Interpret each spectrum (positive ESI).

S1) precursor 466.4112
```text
> 85.1014 87 C6H13+
> 89.0598 100
> 99.1168 11 C7H15+
> 107.0704 14 C4H11O3+
> 117.0911 26 C6H13O2+
> 131.1069 22 C7H15O2+
> 210.1853 14 C13H24NO+
> 211.1889 11
> 257.2476 30
> 315.2909 13
```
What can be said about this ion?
Ion C25H56NO6+, likely [M+NH4]+ of C25H52O6; structure open. Class: Organooxygen compounds. Retention 690 s.
Ranked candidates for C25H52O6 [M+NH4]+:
CCCCCCCCCCCCOCCOCCOCC(C)OCC(C)OCC(C)O (in silico), p=0.11
CCCCCCCCCCCCOCC(C)OCC(C)OCC(C)OCCOCCO, p=0.06
something else, p=0.83

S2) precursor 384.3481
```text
> 81.0701 55 C6H9+
> 83.0858 59 C6H11+
> 95.0856 66 C7H11+
> 97.1013 69 C7H13+
> 109.1013 67 C8H13+
> 111.1169 41 C8H15+
> 127.1118 49 C8H15O+
> 240.2325 100 C15H30NO+ (C8H16O2 lost)
> 256.2272 96 C15H30NO2+ (C8H16O lost)
> 338.3417 68 C22H44NO+ (CH2O2 lost)
```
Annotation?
Ion C23H46NO3+, likely [M+H]+ of C23H45NO3; structure open. Retention 690 s.

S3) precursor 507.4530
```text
> 95.0855 11 C7H11+
> 173.1322 14 C13H17+
> 208.1694 45 C13H22NO+
> 219.1746 38 C15H23O+
> 220.1776 33
> 226.1803 100 C13H24NO2+
> 243.2068 16 C13H27N2O2+
> 472.4161 25 C31H54NO2+ (H2O + NH3 lost)
> 489.4406 13 C31H57N2O2+ (H2O lost)
> 490.4246 30 C31H56NO3+ (NH3 lost)
```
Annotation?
Composition C31H59N2O3+; not identified further. Retention 691 s.

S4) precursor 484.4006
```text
> 81.0701 27 C6H9+
> 95.0856 34 C7H11+
> 109.1013 68 C8H13+
> 155.1068 37 C9H15O2+
> 172.1333 100 C9H18NO2+
> 173.1174 81 C9H17O3+
> 175.1483 19 C13H19+
> 200.1648 26 C11H22NO2+
> 228.1961 30 C13H26NO2+
> 257.2115 32 C15H29O3+
```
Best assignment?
Ion formula probably C28H54NO5+. Retention 692 s.

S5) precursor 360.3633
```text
> 91.0543 7 C7H7+
> 117.0696 2
> 119.0856 100 C9H11+
> 133.1015 3
> 136.1122 1
> 228.2325 1
> 240.2689 17 C16H34N+ (C9H12 lost)
> 242.2845 3
> 298.0362 1
> 360.3626 67 C25H46N+ (precursor)
```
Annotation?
Composition C25H46N+; not identified further. Retention 694 s.

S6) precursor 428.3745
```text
> 85.1014 6 C6H13+
> 89.0598 27
> 95.0858 6 C7H11+
> 109.1010 5 C8H13+
> 111.1169 100 C8H15+
> 129.1274 87 C8H17O+
> 183.1745 12 C12H23O+
> 199.1695 9 C12H23O2+
> 212.2003 7 C13H26NO+
> 221.1329 5
```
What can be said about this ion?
Ion formula probably C25H50NO4+. Retention 698 s.

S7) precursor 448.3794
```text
> 81.0701 43 C6H9+
> 89.0600 36
> 109.0649 64 C7H9O+
> 111.1169 59 C8H15+
> 121.1012 41 C9H13+
> 149.0960 69 C10H13O+
> 151.0963 37
> 154.1224 47 C9H16NO+
> 166.1227 89 C10H16NO+
> 186.1488 100 C10H20NO2+
```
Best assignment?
Composition C28H50NO3+; not identified further. Retention 698 s.

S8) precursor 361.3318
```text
> 85.1013 45 C6H13+
> 89.0598 100
> 119.0857 40 C9H11+
> 120.0889 19
> 129.0182 31
> 133.0861 22
> 151.0967 29 C6H15O4+
> 185.0804 15
> 241.2715 8
> 311.2730 12
```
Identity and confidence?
Composition C21H45O4+; not identified further. Retention 699 s.

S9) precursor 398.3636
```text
> 81.0701 42 C6H9+
> 83.0857 38 C6H11+
> 95.0856 71 C7H11+
> 97.1013 50 C7H13+
> 109.1012 48 C8H13+
> 171.1380 32 C10H19O2+
> 175.1483 75 C13H19+
> 193.1584 48 C13H21O+
> 212.2010 81 C13H26NO+ (C11H22O2 lost)
> 228.1959 100 C13H26NO2+ (C11H22O lost)
```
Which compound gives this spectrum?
Ion formula probably C24H48NO3+. Retention 700 s.

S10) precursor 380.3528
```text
> 81.0701 15 C6H9+
> 83.0857 19 C6H11+
> 95.0857 16 C7H11+
> 97.1013 20 C7H13+
> 98.0965 19 C6H12N+
> 99.0805 100 C6H11O+
> 116.1071 36 C6H14NO+
> 247.2422 21 C18H31+ (C6H15NO2 lost)
> 265.2527 24 C18H33O+ (C6H13NO lost)
> 282.2793 99 C18H36NO+ (C6H10O lost)
```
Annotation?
Ion formula probably C24H46NO2+. Retention 701 s.

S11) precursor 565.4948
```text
> 95.0856 5 C7H11+
> 109.1013 4
> 210.1853 100 C13H24NO+
> 212.2010 24 C13H26NO+
> 226.1806 10 C13H24NO2+
> 227.2119 23 C13H27N2O+
> 419.3630 13 C26H47N2O2+ (C8H18O2 lost)
> 420.3460 6 C26H46NO3+ (C8H19NO lost)
> 437.3736 16 C26H49N2O3+ (C8H16O lost)
> 455.3823 5
```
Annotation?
Composition C34H65N2O4+; not identified further. Retention 701 s.

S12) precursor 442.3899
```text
> 81.0701 20 C6H9+
> 83.0856 17 C6H11+
> 95.0855 25 C7H11+
> 97.1011 22 C7H13+
> 103.0754 48 C5H11O2+
> 109.1013 19 C8H13+
> 149.1174 29 C7H17O3+
> 238.2165 100 C15H28NO+
> 256.2279 24 C15H30NO2+ (C11H22O2 lost)
> 294.2792 23 C19H36NO+ (C7H16O3 lost)
```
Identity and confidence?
Ion formula probably C26H52NO4+. Retention 702 s.

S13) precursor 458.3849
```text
> 81.0701 28 C6H9+
> 95.0855 25 C7H11+
> 109.1013 27 C8H13+
> 139.1117 29 C9H15O+
> 157.1225 100 C9H17O2+
> 217.1952 27 C16H25+
> 223.1697 67 C14H23O2+
> 235.2058 31 C16H27O+
> 251.1644 59 C15H23O3+
> 271.2266 64 C16H31O3+ (C10H21NO2 lost)
```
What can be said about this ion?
Ion C26H52NO5+, likely [M+NH4]+ of C26H48O5; structure open. Retention 704 s.

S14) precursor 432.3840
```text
> 81.0701 44 C6H9+
> 93.0700 67 C7H9+
> 98.0965 100 C6H12N+
> 107.0856 52 C8H11+
> 109.1013 17 C8H13+
> 110.0964 14 C7H12N+
> 133.1012 57 C10H13+
> 150.1277 17 C10H16N+
> 151.1118 65 C10H15O+
> 168.1384 56 C10H18NO+
```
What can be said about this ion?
Ion C28H50NO2+, likely [M+H]+ of C28H49NO2; structure open. Retention 706 s.

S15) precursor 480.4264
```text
> 85.1014 100 C6H13+
> 87.0806 43 C5H11O+
> 97.1013 23 C7H13+
> 103.0755 55 C5H11O2+
> 111.1171 19 C8H15+
> 112.0758 20
> 121.1011 21 C9H13+
> 249.1855 27 C16H25O2+
> 266.2109 38
> 271.2629 55
```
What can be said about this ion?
Composition C26H58NO6+; not identified further. Retention 707 s.

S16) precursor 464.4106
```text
> 81.0702 6 C6H9+
> 93.0698 15 C7H9+
> 95.0854 7 C7H11+
> 129.0911 17 C7H13O2+
> 133.1015 13 C10H13+
> 151.1121 10 C10H15O+
> 154.1227 9 C9H16NO+
> 182.1540 100 C11H20NO+
> 200.1645 94 C11H22NO2+
> 446.3967 9
```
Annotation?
Composition C29H54NO3+; not identified further. Retention 708 s.

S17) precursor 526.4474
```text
> 81.0701 15 C6H9+
> 83.0857 14 C6H11+
> 95.0856 31 C7H11+
> 97.1012 15 C7H13+
> 109.1012 25 C8H13+
> 133.1012 11 C10H13+
> 175.1482 51 C13H19+
> 193.1588 33 C13H21O+
> 211.1693 20 C13H23O2+
> 228.1960 100 C13H26NO2+
```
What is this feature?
The ion is best explained as C31H60NO5+. Retention 711 s.

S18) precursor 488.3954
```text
> 81.0701 21 C6H9+
> 95.0856 27 C7H11+
> 97.1013 21 C7H13+
> 109.1012 35 C8H13+
> 127.1118 21 C8H15O+
> 217.1954 40 C16H25+
> 235.2058 38 C16H27O+
> 253.2162 30 C16H29O2+
> 271.2269 100 C16H31O3+
> 285.2424 27 C17H33O3+
```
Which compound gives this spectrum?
Composition C27H54NO6+; not identified further. Retention 711 s.

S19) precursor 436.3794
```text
> 81.0701 2
> 85.1014 4
> 95.0856 18 C7H11+
> 97.1012 10 C7H13+
> 112.1120 3
> 123.0805 4
> 140.1070 47 C8H14NO+
> 149.0233 3
> 155.1069 2
> 172.1332 100 C9H18NO2+
```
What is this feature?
Ion C27H50NO3+, likely [M+H]+ of C27H49NO3; structure open. Retention 712 s.

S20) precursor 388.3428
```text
> 83.0493 6 C5H7O+
> 101.0598 47 C5H9O2+
> 111.0441 67 C6H7O2+
> 129.0547 100 C6H9O3+
> 147.0652 92 C6H11O4+
> 241.1800 4
> 259.1903 5 C14H27O4+ (C8H19N lost)
> 371.3170 1
```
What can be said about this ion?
Composition C22H46NO4+; not identified further. Retention 714 s.

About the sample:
Source given for the study: environmental samples
Acquired on: Q Exactive
Preparation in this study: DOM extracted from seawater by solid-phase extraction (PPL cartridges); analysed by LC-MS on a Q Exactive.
Setting: coral reef
Material: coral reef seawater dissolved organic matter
Method: Q Exactive LC-MS
Extract: solid-phase extraction (PPL)
Dataset: DOM - Curacao Coral Reef
Accession: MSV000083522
